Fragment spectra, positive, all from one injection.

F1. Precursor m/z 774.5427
over 25%: 184.073 [C5H15NO4P+] | 5 to 25%: 164.010 [C4H7NO4P+], 185.075, 385.270, 630.549, 631.543 [C44H71O2+ loss of CH6NO5P], 633.513, 731.498 [C43H72O7P+ loss of C2H5N], 772.576, 774.549 [C45H77NO7P+ (precursor)]
Result: Ion formula probably C45H77NO7P+. Class: Glycerophospholipids. Confidence 0.79. It comes off at 13.9 min.

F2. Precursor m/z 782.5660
over 25%: 184.073 | 5 to 25%: 146.981 [C2H5NaO4P+], 185.075, 597.481, 598.494, 599.494, 723.484, 724.497, 780.554, 782.563 [C42H82NNaO8P+ (precursor)]
Result: The ion is C42H82NNaO8P+. Confidence 0.97. It comes off at 14.0 min.

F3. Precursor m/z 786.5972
over 25%: 184.073 [C5H15NO4P+] | 5 to 25%: 185.074, 284.805, 409.261 [C26H35NO3+•], 564.861, 589.536, 723.493, 744.525, 784.271, 784.510
Result: PC 36:2, C44H84NO8P, [M+H]+; phosphatidylcholine by its class-specific fragments. It comes off at 14.4 min.

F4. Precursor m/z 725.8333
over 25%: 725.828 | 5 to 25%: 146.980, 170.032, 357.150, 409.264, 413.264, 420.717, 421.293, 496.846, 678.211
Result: Unassigned. It comes off at 14.6 min.

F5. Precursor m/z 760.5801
over 25%: 184.074 [C5H15NO4P+], 759.007 | 5 to 25%: 137.105, 185.073, 284.980, 554.381 [C27H57NO8P+], 640.410, 717.978, 733.984, 758.534
Result: Lipid: PC 34:1 (C42H82NO8P, [M+H]+). Only the total of carbons and double bonds is known. It comes off at 14.6 min.

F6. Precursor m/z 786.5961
over 25%: 184.073 [C5H15NO4P+] | 5 to 25%: 163.008, 185.076, 301.728, 578.531, 743.388, 772.260, 783.235, 784.584, 786.604 [C44H85NO8P+ (precursor)]
Result: The ion is C44H85NO8P+. Class: Glycerophospholipids. Confidence 1.00. It comes off at 16.2 min.

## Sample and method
Instrument: maXis
Preparation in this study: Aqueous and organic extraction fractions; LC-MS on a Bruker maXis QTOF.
Run type: pooled QC
Title: Mouse dataset
Tags: Mouse
